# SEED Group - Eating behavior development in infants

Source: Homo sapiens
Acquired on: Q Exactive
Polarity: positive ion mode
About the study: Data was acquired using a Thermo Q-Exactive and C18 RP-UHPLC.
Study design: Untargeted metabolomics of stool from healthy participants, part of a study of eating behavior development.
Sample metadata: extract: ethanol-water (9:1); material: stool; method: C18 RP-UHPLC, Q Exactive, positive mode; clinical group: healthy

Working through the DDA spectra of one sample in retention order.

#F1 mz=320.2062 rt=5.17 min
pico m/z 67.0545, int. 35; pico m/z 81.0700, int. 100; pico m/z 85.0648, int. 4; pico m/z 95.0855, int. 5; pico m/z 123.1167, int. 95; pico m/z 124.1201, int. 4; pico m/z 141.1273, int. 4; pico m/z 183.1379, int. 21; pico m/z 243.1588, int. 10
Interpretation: Composition C15H30NO6+; not identified further.
Peak assignments: 243.1588: C13H23O4+; 183.1379: C11H19O2+; 123.1167: C9H15+; 95.0855: C7H11+; 85.0648: C5H9O+; 81.0700: C6H9+; 67.0545: C5H7+

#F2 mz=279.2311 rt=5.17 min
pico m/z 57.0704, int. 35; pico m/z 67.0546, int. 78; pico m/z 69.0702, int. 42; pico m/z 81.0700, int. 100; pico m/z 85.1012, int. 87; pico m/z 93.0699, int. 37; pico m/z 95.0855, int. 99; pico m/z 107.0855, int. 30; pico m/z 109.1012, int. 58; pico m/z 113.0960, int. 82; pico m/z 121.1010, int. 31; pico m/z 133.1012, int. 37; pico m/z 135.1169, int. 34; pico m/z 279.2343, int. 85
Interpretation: No confident match or formula.

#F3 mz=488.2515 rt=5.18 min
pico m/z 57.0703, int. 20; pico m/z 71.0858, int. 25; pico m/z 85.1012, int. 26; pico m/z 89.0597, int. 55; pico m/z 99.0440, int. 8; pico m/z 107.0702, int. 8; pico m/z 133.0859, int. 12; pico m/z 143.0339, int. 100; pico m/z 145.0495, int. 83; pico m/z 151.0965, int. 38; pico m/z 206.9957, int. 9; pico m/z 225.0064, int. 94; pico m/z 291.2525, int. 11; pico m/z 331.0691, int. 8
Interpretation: Ion C20H42NO10S+, likely [M+NH4]+ of C20H38O10S; structure open.
Peak assignments: 331.0691: C10H19O10S+; 291.2525: C16H35O4+; 225.0064: C6H9O7S+; 206.9957: C6H7O6S+; 151.0965: C6H15O4+; 145.0495: C6H9O4+; 143.0339: C6H7O4+; 107.0702: C4H11O3+; 99.0440: C5H7O2+; 89.0597: C4H9O2+; 85.1012: C6H13+; 71.0858: C5H11+; 57.0703: C4H9+
Candidates for C20H38O10S [M+NH4]+, with the chance of each: CCCCCCCCCCOCCOCCOCCOC(=O)CC(C(=O)O)S(=O)(=O)O (in silico), p=0.08; CCCCCCCCCCOCCOCCOCCOC(=O)C(CC(=O)O)S(=O)(=O)O (in silico), p=0.06; none of these, p=0.86

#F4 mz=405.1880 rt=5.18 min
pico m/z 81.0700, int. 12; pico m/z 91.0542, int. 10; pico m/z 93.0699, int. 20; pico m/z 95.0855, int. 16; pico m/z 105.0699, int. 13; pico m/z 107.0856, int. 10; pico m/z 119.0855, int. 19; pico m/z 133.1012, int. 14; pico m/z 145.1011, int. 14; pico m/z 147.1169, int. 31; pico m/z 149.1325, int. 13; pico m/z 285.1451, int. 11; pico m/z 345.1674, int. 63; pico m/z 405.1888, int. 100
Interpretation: Ion C20H30NaO7+, likely [M+Na]+ of C20H30O7; structure open.
Peak assignments: 405.1888: precursor; 345.1674: C18H26NaO5+; 285.1451: C16H22NaO3+; 149.1325: C11H17+; 147.1169: C11H15+; 145.1011: C11H13+; 119.0855: C9H11+; 107.0856: C8H11+; 105.0699: C8H9+; 95.0855: C7H11+; 93.0699: C7H9+; 91.0542: C7H7+; 81.0700: C6H9+
Candidates for C20H30O7 [M+Na]+, with the chance of each: C=CCCCC(OC(C)=O)C1OCC(C(=C)C)C(OC(C)=O)C1OC(C)=O, p=0.10; none of these, p=0.90

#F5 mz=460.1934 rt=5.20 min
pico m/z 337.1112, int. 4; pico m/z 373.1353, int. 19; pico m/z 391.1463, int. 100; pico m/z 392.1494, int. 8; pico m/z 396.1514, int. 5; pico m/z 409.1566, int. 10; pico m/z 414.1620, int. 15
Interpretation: No confident match or formula.

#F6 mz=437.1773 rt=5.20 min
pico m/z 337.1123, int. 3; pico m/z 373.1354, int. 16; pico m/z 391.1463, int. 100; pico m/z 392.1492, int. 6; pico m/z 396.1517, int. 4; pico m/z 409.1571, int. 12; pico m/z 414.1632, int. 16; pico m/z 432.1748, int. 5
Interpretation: No confident match or formula.

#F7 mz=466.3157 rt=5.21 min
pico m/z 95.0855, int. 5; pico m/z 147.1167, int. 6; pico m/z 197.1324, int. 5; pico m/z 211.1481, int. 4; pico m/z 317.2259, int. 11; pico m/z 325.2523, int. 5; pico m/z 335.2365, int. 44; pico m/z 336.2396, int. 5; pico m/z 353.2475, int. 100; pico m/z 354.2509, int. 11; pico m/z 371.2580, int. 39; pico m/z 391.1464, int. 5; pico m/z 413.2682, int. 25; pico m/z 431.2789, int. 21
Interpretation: Ion C26H44NO6+, likely [M+NH4]+ of C26H40O6; structure open.
Peak assignments: 431.2789: C26H39O5+; 413.2682: C26H37O4+; 371.2580: C24H35O3+; 353.2475: C24H33O2+; 335.2365: C24H31O+; 325.2523: C23H33O+; 317.2259: C24H29+; 211.1481: C16H19+; 197.1324: C15H17+; 147.1167: C11H15+; 95.0855: C7H11+
Candidates for C26H40O6 [M+NH4]+, with the chance of each: CC(=O)OC1CC2CC(O)CCC2(C)C2CC(=O)C3(C)C(C(C)CCC(=O)O)CCC3C12, p=0.09; CC(CCC(=O)OCCO)C1CCC2C3C(=O)CC4CC(O)CCC4(C)C3CC(=O)C12C, p=0.06; none of these, p=0.85

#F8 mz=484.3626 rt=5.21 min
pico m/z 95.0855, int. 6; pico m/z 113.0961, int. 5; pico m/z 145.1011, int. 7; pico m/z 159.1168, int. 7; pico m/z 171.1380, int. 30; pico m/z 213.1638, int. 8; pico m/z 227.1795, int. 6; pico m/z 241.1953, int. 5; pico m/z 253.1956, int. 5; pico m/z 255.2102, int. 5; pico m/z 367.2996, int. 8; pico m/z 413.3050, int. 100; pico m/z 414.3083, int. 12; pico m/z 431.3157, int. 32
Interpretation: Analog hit: trihydroxycholestanoic acid | CC(CCCC(C)C1CCC2C3C(O)CC4CC(O)CCC4(C)C3CC(O)C12C)C(=O)O | [M+NH4]+ | delta +15.9949 | +O. Ion C27H50NO6+, neutral C27H46O6. Probably an extra oxygen (hydroxylated or oxidized form); the site is not known. The scaffold is a hypothesis.
Peak assignments: 431.3157: C27H43O4+; 413.3050: C27H41O3+; 255.2102: C19H27+; 253.1956: C19H25+; 241.1953: C18H25+; 227.1795: C17H23+; 213.1638: C16H21+; 159.1168: C12H15+; 145.1011: C11H13+; 113.0961: C7H13O+; 95.0855: C7H11+

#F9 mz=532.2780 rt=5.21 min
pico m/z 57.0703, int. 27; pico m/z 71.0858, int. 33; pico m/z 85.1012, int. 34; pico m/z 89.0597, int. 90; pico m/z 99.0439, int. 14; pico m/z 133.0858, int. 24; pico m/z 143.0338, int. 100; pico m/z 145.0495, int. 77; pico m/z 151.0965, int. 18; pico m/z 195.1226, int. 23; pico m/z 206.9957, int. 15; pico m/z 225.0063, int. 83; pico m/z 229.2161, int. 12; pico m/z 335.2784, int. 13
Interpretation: Ion C22H46NO11S+, likely [M+NH4]+ of C22H42O11S; structure open.
Peak assignments: 335.2784: C18H39O5+; 229.2161: C14H29O2+; 225.0063: C6H9O7S+; 206.9957: C6H7O6S+; 195.1226: C8H19O5+; 151.0965: C6H15O4+; 145.0495: C6H9O4+; 143.0338: C6H7O4+; 99.0439: C5H7O2+; 89.0597: C4H9O2+; 85.1012: C6H13+; 71.0858: C5H11+; 57.0703: C4H9+

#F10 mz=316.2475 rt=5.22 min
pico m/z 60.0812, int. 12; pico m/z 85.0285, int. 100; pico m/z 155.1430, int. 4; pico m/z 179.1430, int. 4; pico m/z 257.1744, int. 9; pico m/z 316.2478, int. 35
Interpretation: CAR 10:0, C17H33NO4, [M+H]+ (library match). Branching and the place of the chain on the backbone are not determined.
Peak assignments: 316.2478: precursor; 257.1744: C14H25O4+; 155.1430: C10H19O+; 85.0285: C4H5O2+; 60.0812: C3H10N+

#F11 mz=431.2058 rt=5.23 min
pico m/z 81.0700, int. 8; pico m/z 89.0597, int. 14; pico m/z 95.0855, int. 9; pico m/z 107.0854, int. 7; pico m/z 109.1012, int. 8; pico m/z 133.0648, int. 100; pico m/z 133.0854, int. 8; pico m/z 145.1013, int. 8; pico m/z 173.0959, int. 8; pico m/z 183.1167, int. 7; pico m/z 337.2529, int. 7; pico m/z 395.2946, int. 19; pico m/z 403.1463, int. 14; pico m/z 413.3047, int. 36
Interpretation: Composition C24H31O7+; not identified further. This ion alone may not settle the call.
Peak assignments: 183.1167: C14H15+; 173.0959: C12H13O+; 145.1013: C11H13+; 133.0648: C9H9O+; 109.1012: C8H13+; 107.0854: C8H11+; 95.0855: C7H11+; 81.0700: C6H9+

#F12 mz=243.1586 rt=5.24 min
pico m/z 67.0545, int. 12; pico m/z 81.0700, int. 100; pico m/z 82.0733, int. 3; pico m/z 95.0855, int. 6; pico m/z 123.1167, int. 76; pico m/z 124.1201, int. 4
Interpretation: Ion C13H23O4+, likely [M+H]+ of C13H22O4; structure open.
Peak assignments: 123.1167: C9H15+; 95.0855: C7H11+; 81.0700: C6H9+; 67.0545: C5H7+

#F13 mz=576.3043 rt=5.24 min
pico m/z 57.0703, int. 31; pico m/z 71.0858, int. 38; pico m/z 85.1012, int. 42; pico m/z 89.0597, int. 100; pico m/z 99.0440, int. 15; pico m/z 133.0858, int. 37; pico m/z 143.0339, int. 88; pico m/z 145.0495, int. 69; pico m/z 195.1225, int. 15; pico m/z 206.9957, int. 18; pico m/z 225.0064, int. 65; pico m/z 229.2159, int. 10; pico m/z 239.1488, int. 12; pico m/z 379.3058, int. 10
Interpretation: Ion C24H50NO12S+, likely [M+NH4]+ of C24H46O12S; structure open.
Peak assignments: 379.3058: C20H43O6+; 239.1488: C10H23O6+; 229.2159: C14H29O2+; 225.0064: C6H9O7S+; 206.9957: C6H7O6S+; 195.1225: C8H19O5+; 145.0495: C6H9O4+; 143.0339: C6H7O4+; 99.0440: C5H7O2+; 89.0597: C4H9O2+; 85.1012: C6H13+; 71.0858: C5H11+; 57.0703: C4H9+

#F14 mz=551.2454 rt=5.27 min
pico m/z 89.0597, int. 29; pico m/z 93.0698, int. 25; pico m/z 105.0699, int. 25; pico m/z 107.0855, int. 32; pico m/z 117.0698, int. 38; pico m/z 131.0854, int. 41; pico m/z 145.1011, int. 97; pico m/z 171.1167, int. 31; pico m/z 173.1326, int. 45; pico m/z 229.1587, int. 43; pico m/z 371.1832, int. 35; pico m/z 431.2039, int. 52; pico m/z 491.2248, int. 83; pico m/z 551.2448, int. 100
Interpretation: Ion C26H40NaO11+, likely [M+Na]+ of C26H40O11; structure open.
Peak assignments: 551.2448: precursor; 491.2248: C24H36NaO9+; 431.2039: C22H32NaO7+; 371.1832: C20H28NaO5+; 229.1587: C16H21O+; 173.1326: C13H17+; 171.1167: C13H15+; 145.1011: C11H13+; 131.0854: C10H11+; 117.0698: C9H9+; 107.0855: C8H11+; 105.0699: C8H9+; 93.0698: C7H9+; 89.0597: C4H9O2+

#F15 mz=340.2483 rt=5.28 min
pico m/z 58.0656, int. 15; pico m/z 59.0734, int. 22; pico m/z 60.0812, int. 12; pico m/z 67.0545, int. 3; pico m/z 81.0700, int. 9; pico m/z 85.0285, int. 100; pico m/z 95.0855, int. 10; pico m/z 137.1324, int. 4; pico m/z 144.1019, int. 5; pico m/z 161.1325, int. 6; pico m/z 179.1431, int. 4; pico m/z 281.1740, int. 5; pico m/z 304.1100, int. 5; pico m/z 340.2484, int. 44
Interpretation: [M+H]+ of CAR 12:2, C19H33NO4 (rule-based lipid annotation). Double-bond position and branching are not determined.
Peak assignments: 340.2484: precursor; 281.1740: C16H25O4+; 179.1431: C12H19O+; 161.1325: C12H17+; 144.1019: C7H14NO2+; 95.0855: C7H11+; 85.0285: C4H5O2+; 81.0700: C6H9+; 60.0812: C3H10N+; 58.0656: C3H8N+

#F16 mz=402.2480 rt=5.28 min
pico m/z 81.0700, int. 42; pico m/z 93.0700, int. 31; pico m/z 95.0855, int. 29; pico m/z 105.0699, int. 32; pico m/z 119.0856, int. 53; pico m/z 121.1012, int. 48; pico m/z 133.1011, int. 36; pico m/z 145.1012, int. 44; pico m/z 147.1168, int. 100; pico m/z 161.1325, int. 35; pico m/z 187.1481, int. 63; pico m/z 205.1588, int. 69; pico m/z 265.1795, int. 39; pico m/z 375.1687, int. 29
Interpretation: Ion C20H36NO7+, likely [M+NH4]+ of C20H32O7; structure open.
Peak assignments: 265.1795: C16H25O3+; 205.1588: C14H21O+; 187.1481: C14H19+; 161.1325: C12H17+; 147.1168: C11H15+; 145.1012: C11H13+; 121.1012: C9H13+; 119.0856: C9H11+; 105.0699: C8H9+; 95.0855: C7H11+; 93.0700: C7H9+; 81.0700: C6H9+

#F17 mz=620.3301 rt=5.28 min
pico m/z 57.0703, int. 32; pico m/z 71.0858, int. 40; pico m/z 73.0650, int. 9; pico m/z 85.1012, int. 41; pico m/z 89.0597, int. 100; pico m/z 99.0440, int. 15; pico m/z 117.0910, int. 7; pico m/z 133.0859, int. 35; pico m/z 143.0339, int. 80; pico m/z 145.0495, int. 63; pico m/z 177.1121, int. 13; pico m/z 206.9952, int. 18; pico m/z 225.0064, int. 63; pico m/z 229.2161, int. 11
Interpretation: Ion C26H54NO13S+, likely [M+NH4]+ of C26H50O13S; structure open.
Peak assignments: 229.2161: C14H29O2+; 225.0064: C6H9O7S+; 206.9952: C6H7O6S+; 177.1121: C8H17O4+; 145.0495: C6H9O4+; 143.0339: C6H7O4+; 117.0910: C6H13O2+; 99.0440: C5H7O2+; 89.0597: C4H9O2+; 85.1012: C6H13+; 73.0650: C4H9O+; 71.0858: C5H11+; 57.0703: C4H9+
Candidates for C26H50O13S [M+NH4]+, with the chance of each: CCCCCCCCCCOCCOCCOCCOCCOCCOCCOC(=O)C(CC(=O)O)S(=O)(=O)O (in silico), p=0.06; CCCCCCCCCCOCCOCCOCCOCCOCCOCCOC(=O)CC(C(=O)O)S(=O)(=O)O (in silico), p=0.05; none of these, p=0.89

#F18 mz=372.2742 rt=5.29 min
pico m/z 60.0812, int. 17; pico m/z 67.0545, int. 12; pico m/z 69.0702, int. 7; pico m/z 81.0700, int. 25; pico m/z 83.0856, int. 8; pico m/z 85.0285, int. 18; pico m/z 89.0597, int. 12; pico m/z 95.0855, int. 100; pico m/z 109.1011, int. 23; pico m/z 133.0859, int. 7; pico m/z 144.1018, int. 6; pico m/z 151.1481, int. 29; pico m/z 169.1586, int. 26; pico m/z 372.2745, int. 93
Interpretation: Composition C20H38NO5+; not identified further.
Peak assignments: 372.2745: precursor; 169.1586: C11H21O+; 151.1481: C11H19+; 144.1018: C7H14NO2+; 109.1011: C8H13+; 95.0855: C7H11+; 85.0285: C4H5O2+; 83.0856: C6H11+; 81.0700: C6H9+; 69.0702: C5H9+; 67.0545: C5H7+; 60.0812: C3H10N+

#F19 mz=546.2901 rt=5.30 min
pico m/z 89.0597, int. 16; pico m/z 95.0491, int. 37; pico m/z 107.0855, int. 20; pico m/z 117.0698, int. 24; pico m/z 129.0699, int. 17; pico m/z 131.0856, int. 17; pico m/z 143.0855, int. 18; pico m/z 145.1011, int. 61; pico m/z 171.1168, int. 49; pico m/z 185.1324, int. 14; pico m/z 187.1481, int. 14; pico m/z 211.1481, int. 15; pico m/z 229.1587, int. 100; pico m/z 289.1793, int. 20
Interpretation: Ion C26H44NO11+, likely [M+NH4]+ of C26H40O11; structure open.
Peak assignments: 289.1793: C18H25O3+; 229.1587: C16H21O+; 211.1481: C16H19+; 187.1481: C14H19+; 185.1324: C14H17+; 171.1168: C13H15+; 145.1011: C11H13+; 143.0855: C11H11+; 131.0856: C10H11+; 129.0699: C10H9+; 117.0698: C9H9+; 107.0855: C8H11+; 95.0491: C6H7O+; 89.0597: C4H9O2+

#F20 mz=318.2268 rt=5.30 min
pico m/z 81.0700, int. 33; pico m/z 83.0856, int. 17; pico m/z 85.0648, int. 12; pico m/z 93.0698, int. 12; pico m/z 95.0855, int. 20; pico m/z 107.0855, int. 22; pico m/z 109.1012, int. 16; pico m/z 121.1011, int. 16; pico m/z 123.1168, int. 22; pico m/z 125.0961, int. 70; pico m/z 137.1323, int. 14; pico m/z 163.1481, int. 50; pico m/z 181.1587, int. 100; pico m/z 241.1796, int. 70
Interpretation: Ion C16H32NO5+, likely [M+NH4]+ of C16H28O5; structure open.
Peak assignments: 241.1796: C14H25O3+; 181.1587: C12H21O+; 163.1481: C12H19+; 137.1323: C10H17+; 125.0961: C8H13O+; 123.1168: C9H15+; 121.1011: C9H13+; 109.1012: C8H13+; 107.0855: C8H11+; 95.0855: C7H11+; 93.0698: C7H9+; 85.0648: C5H9O+; 83.0856: C6H11+; 81.0700: C6H9+

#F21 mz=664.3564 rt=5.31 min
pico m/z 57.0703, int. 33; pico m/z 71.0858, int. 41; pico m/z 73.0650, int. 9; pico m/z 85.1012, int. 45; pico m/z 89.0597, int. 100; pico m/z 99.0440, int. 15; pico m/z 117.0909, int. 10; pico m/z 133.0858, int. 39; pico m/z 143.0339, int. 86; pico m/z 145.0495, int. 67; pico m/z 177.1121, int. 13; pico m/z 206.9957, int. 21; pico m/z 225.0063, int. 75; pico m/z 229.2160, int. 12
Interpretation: Ion C28H58NO14S+, likely [M+NH4]+ of C28H54O14S; structure open. Class: Fatty Acyls.
Peak assignments: 229.2160: C14H29O2+; 225.0063: C6H9O7S+; 206.9957: C6H7O6S+; 177.1121: C8H17O4+; 145.0495: C6H9O4+; 143.0339: C6H7O4+; 117.0909: C6H13O2+; 99.0440: C5H7O2+; 89.0597: C4H9O2+; 85.1012: C6H13+; 73.0650: C4H9O+; 71.0858: C5H11+; 57.0703: C4H9+
Candidates for C28H54O14S [M+NH4]+, with the chance of each: CCCCCCCCCCOCCOCCOCCOCCOCCOCCOCCOC(=O)CC(C(=O)O)S(=O)(=O)O (in silico), p=0.05; CCCCCCCCCCOCCOCCOCCOCCOCCOCCOCCOC(=O)C(CC(=O)O)S(=O)(=O)O (in silico), p=0.05; none of these, p=0.90

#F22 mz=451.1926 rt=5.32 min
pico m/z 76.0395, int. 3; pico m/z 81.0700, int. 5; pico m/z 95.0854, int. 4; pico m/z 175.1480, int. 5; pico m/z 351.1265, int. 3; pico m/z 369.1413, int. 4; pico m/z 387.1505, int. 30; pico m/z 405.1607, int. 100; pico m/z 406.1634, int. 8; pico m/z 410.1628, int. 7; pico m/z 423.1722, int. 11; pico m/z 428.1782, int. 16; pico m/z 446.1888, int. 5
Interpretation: No confident match or formula.

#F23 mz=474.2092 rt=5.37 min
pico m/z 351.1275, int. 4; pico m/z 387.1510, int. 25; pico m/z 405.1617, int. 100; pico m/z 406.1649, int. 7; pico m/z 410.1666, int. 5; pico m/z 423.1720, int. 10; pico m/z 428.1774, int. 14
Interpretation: Unknown.

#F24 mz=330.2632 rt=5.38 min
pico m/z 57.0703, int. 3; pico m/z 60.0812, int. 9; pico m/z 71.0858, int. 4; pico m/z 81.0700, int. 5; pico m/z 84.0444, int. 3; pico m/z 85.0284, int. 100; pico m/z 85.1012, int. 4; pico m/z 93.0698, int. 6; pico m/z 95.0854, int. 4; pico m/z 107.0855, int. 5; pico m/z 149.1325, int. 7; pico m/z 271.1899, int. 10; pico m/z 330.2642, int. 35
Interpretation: Fragments are those of a acylcarnitine. Mass fits CAR 11:0, C18H35NO4, as [M+H]+. The spectrum gives chain length, not branching or attachment site.
Peak assignments: 330.2642: precursor; 271.1899: C15H27O4+; 149.1325: C11H17+; 107.0855: C8H11+; 93.0698: C7H9+; 85.0284: C4H5O2+; 81.0700: C6H9+; 60.0812: C3H10N+

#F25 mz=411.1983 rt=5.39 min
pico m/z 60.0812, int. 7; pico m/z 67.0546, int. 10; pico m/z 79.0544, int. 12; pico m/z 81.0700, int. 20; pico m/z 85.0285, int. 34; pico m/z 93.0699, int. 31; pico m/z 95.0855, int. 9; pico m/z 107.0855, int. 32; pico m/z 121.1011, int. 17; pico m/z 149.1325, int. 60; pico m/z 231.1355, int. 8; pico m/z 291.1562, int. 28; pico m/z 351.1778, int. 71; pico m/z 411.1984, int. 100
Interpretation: Ion C19H32NaO8+, likely [M+Na]+ of C19H32O8; structure open.
Peak assignments: 411.1984: precursor; 351.1778: C17H28NaO6+; 291.1562: C15H24NaO4+; 231.1355: C13H20NaO2+; 149.1325: C11H17+; 121.1011: C9H13+; 107.0855: C8H11+; 95.0855: C7H11+; 93.0699: C7H9+; 85.0285: C4H5O2+; 81.0700: C6H9+; 79.0544: C6H7+; 67.0546: C5H7+

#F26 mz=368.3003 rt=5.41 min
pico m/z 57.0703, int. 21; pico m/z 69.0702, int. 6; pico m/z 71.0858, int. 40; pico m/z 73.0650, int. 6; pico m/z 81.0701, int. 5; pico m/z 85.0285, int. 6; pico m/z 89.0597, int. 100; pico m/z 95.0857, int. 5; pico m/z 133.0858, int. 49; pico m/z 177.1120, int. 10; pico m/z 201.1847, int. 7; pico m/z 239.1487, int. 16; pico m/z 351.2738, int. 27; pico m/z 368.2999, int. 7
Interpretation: Ion C18H42NO6+, likely [M+NH4]+ of C18H38O6; structure open.
Peak assignments: 368.2999: precursor; 351.2738: C18H39O6+; 239.1487: C10H23O6+; 201.1847: C12H25O2+; 177.1120: C8H17O4+; 95.0857: C7H11+; 89.0597: C4H9O2+; 85.0285: C4H5O2+; 81.0701: C6H9+; 73.0650: C4H9O+; 71.0858: C5H11+; 69.0702: C5H9+; 57.0703: C4H9+
Candidates for C18H38O6 [M+NH4]+, with the chance of each: 3,6,9,12,15-Pentaoxatricosan-1-ol, CCCCCCCCOCCOCCOCCOCCOCCO, p=0.29; CCC(C)CCCCOCCOCCOCCOCCOCCO, p=0.11; none of these, p=0.60

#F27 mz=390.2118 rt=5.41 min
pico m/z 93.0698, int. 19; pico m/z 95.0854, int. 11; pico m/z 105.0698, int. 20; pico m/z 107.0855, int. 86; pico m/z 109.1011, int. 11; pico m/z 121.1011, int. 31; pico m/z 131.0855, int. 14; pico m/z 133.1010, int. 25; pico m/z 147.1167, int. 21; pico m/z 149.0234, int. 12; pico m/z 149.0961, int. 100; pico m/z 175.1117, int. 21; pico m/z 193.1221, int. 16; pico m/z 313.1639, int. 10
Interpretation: Ion C18H32NO8+, likely [M+NH4]+ of C18H28O8; structure open.
Peak assignments: 313.1639: C16H25O6+; 193.1221: C12H17O2+; 175.1117: C12H15O+; 149.0961: C10H13O+; 149.0234: C8H5O3+; 147.1167: C11H15+; 131.0855: C10H11+; 121.1011: C9H13+; 109.1011: C8H13+; 107.0855: C8H11+; 105.0698: C8H9+; 95.0854: C7H11+; 93.0698: C7H9+

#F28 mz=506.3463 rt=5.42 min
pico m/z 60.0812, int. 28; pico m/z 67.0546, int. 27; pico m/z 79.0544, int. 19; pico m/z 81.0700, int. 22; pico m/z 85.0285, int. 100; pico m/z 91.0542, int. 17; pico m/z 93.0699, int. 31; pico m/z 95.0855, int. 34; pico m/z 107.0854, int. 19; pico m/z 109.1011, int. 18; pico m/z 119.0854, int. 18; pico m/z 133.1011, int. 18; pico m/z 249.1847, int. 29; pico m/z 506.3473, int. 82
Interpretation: Composition C29H48NO6+; not identified further.
Peak assignments: 506.3473: precursor; 249.1847: C16H25O2+; 119.0854: C9H11+; 109.1011: C8H13+; 107.0854: C8H11+; 95.0855: C7H11+; 93.0699: C7H9+; 91.0542: C7H7+; 85.0285: C4H5O2+; 81.0700: C6H9+; 79.0544: C6H7+; 67.0546: C5H7+; 60.0812: C3H10N+

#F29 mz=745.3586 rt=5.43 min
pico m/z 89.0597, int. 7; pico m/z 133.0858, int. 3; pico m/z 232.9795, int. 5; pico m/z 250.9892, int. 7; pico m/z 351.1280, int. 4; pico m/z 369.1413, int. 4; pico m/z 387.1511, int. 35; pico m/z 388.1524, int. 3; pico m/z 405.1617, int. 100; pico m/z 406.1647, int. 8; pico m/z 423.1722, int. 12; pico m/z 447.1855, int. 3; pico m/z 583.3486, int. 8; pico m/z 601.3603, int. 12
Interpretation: No annotation.

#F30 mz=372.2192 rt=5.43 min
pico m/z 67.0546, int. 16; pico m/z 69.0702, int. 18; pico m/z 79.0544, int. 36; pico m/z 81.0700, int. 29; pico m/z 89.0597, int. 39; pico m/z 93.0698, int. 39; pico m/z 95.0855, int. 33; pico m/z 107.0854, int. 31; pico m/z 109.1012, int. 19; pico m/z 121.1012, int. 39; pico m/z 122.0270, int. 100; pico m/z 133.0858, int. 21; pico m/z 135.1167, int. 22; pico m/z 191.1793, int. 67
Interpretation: Ion C19H34NO4S+, likely [M+H]+ of C19H33NO4S; structure open.
Peak assignments: 191.1793: C14H23+; 135.1167: C10H15+; 122.0270: C3H8NO2S+; 121.1012: C9H13+; 109.1012: C8H13+; 107.0854: C8H11+; 95.0855: C7H11+; 93.0698: C7H9+; 81.0700: C6H9+; 79.0544: C6H7+; 69.0702: C5H9+; 67.0546: C5H7+
Candidates for C19H33NO4S [M+H]+, with the chance of each: CCCCCCCCCC=CC=CC(CC(=O)O)SCC(N)C(=O)O (in silico), p=0.10; none of these, p=0.90

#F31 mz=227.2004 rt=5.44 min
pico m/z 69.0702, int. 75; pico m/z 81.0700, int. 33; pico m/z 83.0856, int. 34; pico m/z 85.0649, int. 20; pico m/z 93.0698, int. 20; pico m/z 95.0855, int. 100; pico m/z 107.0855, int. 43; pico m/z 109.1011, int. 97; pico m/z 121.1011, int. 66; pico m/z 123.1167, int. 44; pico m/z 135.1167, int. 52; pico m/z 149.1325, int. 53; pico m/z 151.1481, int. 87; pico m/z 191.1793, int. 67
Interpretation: Composition C14H27O2+; not identified further.
Peak assignments: 191.1793: C14H23+; 151.1481: C11H19+; 149.1325: C11H17+; 123.1167: C9H15+; 121.1011: C9H13+; 109.1011: C8H13+; 107.0855: C8H11+; 95.0855: C7H11+; 93.0698: C7H9+; 85.0649: C5H9O+; 83.0856: C6H11+; 81.0700: C6H9+; 69.0702: C5H9+

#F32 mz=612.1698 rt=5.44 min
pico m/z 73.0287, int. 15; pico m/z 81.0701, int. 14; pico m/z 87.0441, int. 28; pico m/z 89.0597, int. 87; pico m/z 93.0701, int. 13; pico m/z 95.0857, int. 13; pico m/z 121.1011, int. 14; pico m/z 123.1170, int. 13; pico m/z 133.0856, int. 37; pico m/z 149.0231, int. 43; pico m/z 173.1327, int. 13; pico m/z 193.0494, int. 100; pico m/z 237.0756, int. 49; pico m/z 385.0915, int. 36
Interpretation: Ion C30H30NO13+, likely [M+NH4]+ of C30H26O13; structure open.
Peak assignments: 385.0915: C20H17O8+; 237.0756: C12H13O5+; 193.0494: C10H9O4+; 173.1327: C13H17+; 149.0231: C8H5O3+; 123.1170: C9H15+; 121.1011: C9H13+; 95.0857: C7H11+; 93.0701: C7H9+; 89.0597: C4H9O2+; 87.0441: C4H7O2+; 81.0701: C6H9+; 73.0287: C3H5O2+
Candidates for C30H26O13 [M+NH4]+, with the chance of each: O=C(O)c1ccc(C(=O)OCCOC(=O)c2ccc(C(=O)OCCOC(=O)c3ccc(C(=O)OCCO)cc3)cc2)cc1, p=0.12; O=C(O)c1ccccc1C(=O)OCCOC(=O)c1ccccc1C(=O)OCCOC(=O)c1ccccc1C(=O)OCCO (in silico), p=0.03; none of these, p=0.85

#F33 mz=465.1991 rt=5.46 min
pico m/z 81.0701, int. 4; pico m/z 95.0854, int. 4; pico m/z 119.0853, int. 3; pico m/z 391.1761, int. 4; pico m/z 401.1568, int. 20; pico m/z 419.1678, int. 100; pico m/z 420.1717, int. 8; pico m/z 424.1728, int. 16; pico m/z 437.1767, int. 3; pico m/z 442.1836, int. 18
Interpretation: Unassigned.
